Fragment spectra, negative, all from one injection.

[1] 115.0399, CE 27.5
m/z:59.0138, intensity:100, ann:C2H3O2- loss of C3H4O / m/z:71.0137, intensity:31, ann:C3H3O2- loss of C2H4O / m/z:71.0501, intensity:33, ann:C4H7O- loss of CO2
m/z:97.0292, intensity:5, ann:C5H5O2- loss of H2O / m/z:115.0399, intensity:50, ann:precursor
What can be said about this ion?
Ion C5H7O3-; neutral C5H8O3, RDBE 2; structure open.

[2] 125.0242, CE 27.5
m/z:55.0188, intensity:2 / m/z:67.0188, intensity:11, ann:C4H3O- loss of C2H2O2 / m/z:68.9980, intensity:2
m/z:69.0345, intensity:3, ann:C4H5O- loss of C2O2 / m/z:78.9589, intensity:7 / m/z:81.0344, intensity:70, ann:C5H5O- loss of CO2
m/z:97.0293, intensity:2 / m/z:125.0242, intensity:100, ann:precursor
Best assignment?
Likely formula C6H6O3 ([M-H]-, ion C6H5O3-). Estimated probability 0.96.
Chance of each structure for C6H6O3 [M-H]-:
2-hydroxy-3-methylpyran-4-one, Cc1c(O)occc1=O: 0.06
Maltol, Cc1occc(=O)c1O: 0.05
5-hydroxy-6-methylpyran-2-one, Cc1oc(=O)ccc1O: 0.03
not listed: 0.86

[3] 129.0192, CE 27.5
m/z:57.0344, intensity:4 / m/z:85.0294, intensity:100, ann:C4H5O2- loss of CO2 / m/z:129.0189, intensity:6, ann:precursor
What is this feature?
Likely formula C5H6O4 ([M-H]-, ion C5H5O4-). Estimated probability 0.96.
Chance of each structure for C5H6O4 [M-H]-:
2-(4-oxooxetan-2-yl)acetic acid, O=C(O)CC1CC(=O)O1: 0.28
not listed: 0.72

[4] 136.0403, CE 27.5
m/z:91.0189, intensity:4 / m/z:92.0504, intensity:1 / m/z:93.0344, intensity:23, ann:C6H5O- loss of HNCO
m/z:118.0297, intensity:45, ann:C7H4NO- loss of H2O / m/z:125.8963, intensity:1 / m/z:136.0402, intensity:100, ann:precursor
Which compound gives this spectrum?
Likely formula C7H7NO2 ([M-H]-, ion C7H6NO2-). Estimated probability 0.97.
Chance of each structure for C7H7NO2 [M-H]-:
salicylamide, NC(=O)c1ccccc1O: 0.15
4-Hydroxybenzamide, NC(=O)c1ccc(O)cc1: 0.12
2-(hydroxyiminomethyl)cyclohexa-2,4-dien-1-one, O=C1CC=CC=C1C=NO: 0.06
not listed: 0.67

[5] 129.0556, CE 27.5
m/z:56.0011, intensity:3 / m/z:57.0345, intensity:6, ann:C3H5O- loss of C3H4O2 / m/z:59.0137, intensity:15, ann:C2H3O2- loss of C4H6O
m/z:78.9898, intensity:3 / m/z:83.0501, intensity:15, ann:C5H7O- loss of CH2O2 / m/z:85.0293, intensity:75, ann:C4H5O2- loss of C2H4O
m/z:85.0656, intensity:14, ann:C5H9O- loss of CO2 / m/z:111.0446, intensity:4, ann:C6H7O2- loss of H2O / m/z:129.0555, intensity:100, ann:precursor
What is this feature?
Ion formula C6H9O3-; adduct and structure open. Estimated probability 1.00.

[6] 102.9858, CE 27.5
m/z:57.0345, intensity:4 / m/z:58.9960, intensity:100, ann:C2H3S- loss of CO2 / m/z:74.9908, intensity:6, ann:C2H3OS- loss of CO
m/z:102.9858, intensity:41, ann:precursor
Annotation?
Likely formula C3H4O2S ([M-H]-, ion C3H3O2S-). Estimated probability 0.95.
Chance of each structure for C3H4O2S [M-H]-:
2-hydroxyprop-2-enethioic S-acid, C=C(O)C(=O)S: 0.13
3-methyl-3-sulfanyloxiran-2-one, CC1(S)OC1=O: 0.05
not listed: 0.82

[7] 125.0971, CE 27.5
m/z:57.0344, intensity:4, ann:C3H5O- loss of C5H8 / m/z:67.9114, intensity:1 / m/z:69.0344, intensity:4, ann:C4H5O- loss of C4H8
m/z:109.0659, intensity:1, ann:C7H9O- loss of CH4 / m/z:125.0971, intensity:100, ann:precursor
Which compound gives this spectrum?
Likely formula C8H14O ([M-H]-, ion C8H13O-). Estimated probability 0.96.
Chance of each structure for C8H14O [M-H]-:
5,5-dimethylcyclohexen-1-ol, CC1(C)CCC=C(O)C1: 0.20
6-methylhepta-1,5-dien-2-ol, C=C(O)CCC=C(C)C: 0.19
3,5-dimethylcyclohexanone, CC1CC(=O)CC(C)C1: 0.04
not listed: 0.57

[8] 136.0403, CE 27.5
m/z:91.0187, intensity:6 / m/z:93.0343, intensity:19, ann:C6H5O- loss of HNCO / m/z:118.0297, intensity:51, ann:C7H4NO- loss of H2O
m/z:136.0403, intensity:100, ann:precursor
Which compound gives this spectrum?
Likely formula C7H7NO2 ([M-H]-, ion C7H6NO2-). Estimated probability 0.97.
Chance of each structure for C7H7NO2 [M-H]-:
salicylamide, NC(=O)c1ccccc1O: 0.15
4-Hydroxybenzamide, NC(=O)c1ccc(O)cc1: 0.12
2-(hydroxyiminomethyl)cyclohexa-2,4-dien-1-one, O=C1CC=CC=C1C=NO: 0.06
not listed: 0.67

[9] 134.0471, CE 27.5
m/z:92.0251, intensity:2, ann:C4H2N3- loss of CH2N2 / m/z:107.0362, intensity:13, ann:C4H3N4- loss of HCN / m/z:116.0067, intensity:1
m/z:134.0471, intensity:100, ann:precursor
Identity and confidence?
[M-H]- of C5H5N5: Adenine, Nc1nc[nH]c2ncnc1-2. Estimated probability 0.94.
Chance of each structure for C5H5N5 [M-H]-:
Adenine, Nc1nc[nH]c2ncnc1-2: 0.94
not listed: 0.06

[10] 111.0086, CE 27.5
m/z:67.0188, intensity:72, ann:C4H3O- loss of CO2 / m/z:78.9590, intensity:23 / m/z:83.0501, intensity:13
m/z:93.0344, intensity:9 / m/z:111.0086, intensity:100, ann:precursor
Identity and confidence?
Likely formula C5H4O3 ([M-H]-, ion C5H3O3-). Estimated probability 0.97.
Chance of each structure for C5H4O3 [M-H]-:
O=C1C=CC(=CO)O1 (in silico): 0.14
3-hydroxy-2H-pyran-2-one, O=c1occcc1O: 0.08
Citraconic anhydride, CC1=CC(=O)OC1=O: 0.05
not listed: 0.73

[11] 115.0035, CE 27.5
m/z:59.0137, intensity:7, ann:C2H3O2- loss of C2O2 / m/z:71.0137, intensity:100, ann:C3H3O2- loss of CO2 / m/z:115.0036, intensity:12, ann:precursor
Identity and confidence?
Likely formula C4H4O4 ([M-H]-, ion C4H3O4-). Estimated probability 0.98.
Chance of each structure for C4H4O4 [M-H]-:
Fumaric acid, O=C(O)C=CC(=O)O: 0.43
3-hydroxy-4-oxobut-2-enoic acid, O=CC(O)=CC(=O)O: 0.05
2-methyl-3-oxooxirane-2-carboxylic acid, CC1(C(=O)O)OC1=O: 0.04
not listed: 0.48

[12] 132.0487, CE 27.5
m/z:60.9753, intensity:2, ann:CHOS- loss of C4H9N / m/z:70.0660, intensity:2, ann:C4H8N- loss of CH2OS / m/z:88.0405, intensity:1
m/z:104.0539, intensity:18, ann:C4H10NS- loss of CO / m/z:132.0487, intensity:100, ann:precursor
Annotation?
Likely formula C5H11NOS ([M-H]-, ion C5H10NOS-). Estimated probability 0.93.
Chance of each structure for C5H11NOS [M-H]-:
S-(butylamino) methanethioate, CCCCNSC=O: 0.13
N-(4-sulfanylbutan-2-yl)formamide, CC(CCS)NC=O: 0.10
N-butyl-N-sulfanylformamide, CCCCN(S)C=O: 0.06
not listed: 0.71

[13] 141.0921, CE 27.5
m/z:58.8913, intensity:1 / m/z:59.0138, intensity:10, ann:C2H3O2- loss of C6H10 / m/z:69.0344, intensity:1, ann:C4H5O- loss of C4H8O
m/z:85.0291, intensity:1, ann:C4H5O2- loss of C4H8 / m/z:95.0137, intensity:3 / m/z:111.0083, intensity:1
m/z:123.0815, intensity:1, ann:C8H11O- loss of H2O / m/z:135.1226, intensity:1 / m/z:141.0921, intensity:100, ann:precursor
Annotation?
Likely formula C8H14O2 ([M-H]-, ion C8H13O2-). Estimated probability 0.96.

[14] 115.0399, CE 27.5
m/z:59.0138, intensity:100, ann:C2H3O2- loss of C3H4O / m/z:71.0137, intensity:40, ann:C3H3O2- loss of C2H4O / m/z:71.0501, intensity:29, ann:C4H7O- loss of CO2
m/z:97.0292, intensity:6, ann:C5H5O2- loss of H2O / m/z:115.0399, intensity:40, ann:precursor
Best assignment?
Likely formula C5H8O3 ([M-H]-, ion C5H7O3-). Estimated probability 0.98.
Chance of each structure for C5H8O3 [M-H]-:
5-oxopentanoate, O=CCCCC(=O)O: 0.41
2-[(Z)-2-hydroxyethenoxy]propanal, CC(C=O)OC=CO: 0.04
not listed: 0.55

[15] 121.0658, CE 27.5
m/z:106.0423, intensity:32, ann:C7H6O-• / m/z:121.0657, intensity:100, ann:precursor
Identity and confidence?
Ion formula C8H9O-; adduct and structure open. Estimated probability 1.00.

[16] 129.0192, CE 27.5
m/z:85.0294, intensity:100, ann:C4H5O2- loss of CO2 / m/z:129.0195, intensity:10, ann:precursor
Best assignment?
Likely formula C5H6O4 ([M-H]-, ion C5H5O4-). Estimated probability 0.98.
Chance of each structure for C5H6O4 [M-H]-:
Monomethyl fumarate, COC(=O)C=CC(=O)O: 0.30
Citraconic acid, CC(=CC(=O)O)C(=O)O: 0.09
O=C1CCC(C(=O)O)O1: 0.03
2-(4-oxooxetan-2-yl)acetic acid, O=C(O)CC1CC(=O)O1: 0.03
not listed: 0.55

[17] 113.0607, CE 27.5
m/z:55.0187, intensity:5, ann:C3H3O- loss of C3H6O / m/z:57.0345, intensity:35, ann:C3H5O- loss of C3H4O / m/z:68.9956, intensity:26
m/z:83.0139, intensity:6, ann:C4H3O2- loss of C2H6 / m/z:84.0215, intensity:7 / m/z:85.0294, intensity:100, ann:C4H5O2- loss of C2H4
m/z:113.0608, intensity:4, ann:precursor
Best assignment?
Likely formula C6H10O2 ([M-H]-, ion C6H9O2-). Estimated probability 0.98.
Chance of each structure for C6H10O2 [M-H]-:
Ethyl methacrylate, C=C(C)C(=O)OCC: 0.44
Ethyl crotonate, CC=CC(=O)OCC: 0.10
2-Hexenoic acid, CCCC=CC(=O)O: 0.09
3-ethoxy-2-methylprop-2-enal, CCOC=C(C)C=O: 0.07
not listed: 0.30

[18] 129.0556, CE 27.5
m/z:83.0502, intensity:8, ann:C5H7O- loss of CH2O2 / m/z:85.0294, intensity:98, ann:C4H5O2- loss of C2H4O / m/z:85.0657, intensity:25, ann:C5H9O- loss of CO2
m/z:87.8848, intensity:4 / m/z:111.0449, intensity:5, ann:C6H7O2- loss of H2O / m/z:125.0208, intensity:3
m/z:129.0556, intensity:100, ann:precursor
Annotation?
Ion formula C6H9O3-; adduct and structure open. Estimated probability 1.00.

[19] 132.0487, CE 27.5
m/z:60.9752, intensity:2, ann:CHOS- loss of C4H9N / m/z:70.0660, intensity:2, ann:C4H8N- loss of CH2OS / m/z:88.0403, intensity:1
m/z:104.0539, intensity:17, ann:C4H10NS- loss of CO / m/z:132.0487, intensity:100, ann:precursor
Which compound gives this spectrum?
Likely formula C5H11NOS ([M-H]-, ion C5H10NOS-). Estimated probability 0.93.
Chance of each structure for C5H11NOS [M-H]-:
S-(butylamino) methanethioate, CCCCNSC=O: 0.13
N-(4-sulfanylbutan-2-yl)formamide, CC(CCS)NC=O: 0.10
N-butyl-N-sulfanylformamide, CCCCN(S)C=O: 0.06
not listed: 0.71

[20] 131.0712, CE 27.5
m/z:85.0658, intensity:100, ann:C5H9O- loss of CH2O2 / m/z:131.0712, intensity:72, ann:precursor
Annotation?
Ion formula C6H11O3-; adduct and structure open. Likely class: Fatty Acyls. Estimated probability 1.00.

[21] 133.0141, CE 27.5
m/z:71.0137, intensity:47, ann:C3H3O2- loss of CH2O3 / m/z:72.9930, intensity:10, ann:C2HO3- loss of C2H4O2 / m/z:89.0243, intensity:6, ann:C3H5O3- loss of CO2
m/z:115.0035, intensity:100, ann:C4H3O4- loss of H2O / m/z:133.0142, intensity:31, ann:precursor
Which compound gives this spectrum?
Level 2: Malic acid | C4H6O5 | [M-H]- | O=C(O)CC(O)C(=O)O. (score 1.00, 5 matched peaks).

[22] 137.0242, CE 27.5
m/z:74.9909, intensity:4 / m/z:93.0344, intensity:100, ann:C6H5O- loss of CO2 / m/z:109.0297, intensity:2
m/z:137.0244, intensity:21, ann:precursor
Annotation?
Likely formula C7H6O3 ([M-H]-, ion C7H5O3-). Estimated probability 0.98.
Chance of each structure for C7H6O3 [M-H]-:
Salicylic acid, O=C(O)c1ccccc1O: 0.37
4-Hydroxybenzoic acid, O=C(O)c1ccc(O)cc1: 0.06
not listed: 0.57

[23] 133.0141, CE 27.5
m/z:71.0137, intensity:46, ann:C3H3O2- loss of CH2O3 / m/z:72.9930, intensity:10, ann:C2HO3- loss of C2H4O2 / m/z:89.0243, intensity:7, ann:C3H5O3- loss of CO2
m/z:115.0035, intensity:100, ann:C4H3O4- loss of H2O / m/z:133.0142, intensity:33, ann:precursor
Best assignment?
Ion formula C4H5O5-; adduct and structure open. Likely class: Hydroxy acids and derivatives. Estimated probability 1.00.

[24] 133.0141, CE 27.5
m/z:71.0137, intensity:46, ann:C3H3O2- loss of CH2O3 / m/z:72.9930, intensity:10, ann:C2HO3- loss of C2H4O2 / m/z:89.0243, intensity:7, ann:C3H5O3- loss of CO2
m/z:115.0035, intensity:100, ann:C4H3O4- loss of H2O / m/z:133.0142, intensity:29, ann:precursor
What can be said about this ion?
C4H6O5, seen as [M-H]-. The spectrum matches Malic acid, O=C(O)CC(O)C(=O)O (MSI level 2). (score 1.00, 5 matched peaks).

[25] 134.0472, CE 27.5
m/z:71.0140, intensity:1 / m/z:72.0170, intensity:2 / m/z:92.0253, intensity:3, ann:C4H2N3- loss of CH2N2
m/z:107.0362, intensity:14, ann:C4H3N4- loss of HCN / m/z:116.0069, intensity:5 / m/z:134.0472, intensity:100, ann:precursor
What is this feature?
[M-H]- of C5H5N5: Adenine, Nc1nc[nH]c2ncnc1-2. Estimated probability 0.90.
Chance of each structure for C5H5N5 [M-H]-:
Adenine, Nc1nc[nH]c2ncnc1-2: 0.90
not listed: 0.10

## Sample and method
Species named by the depositors: Selaginella moellendorffii
Instrument: Q Exactive
Study: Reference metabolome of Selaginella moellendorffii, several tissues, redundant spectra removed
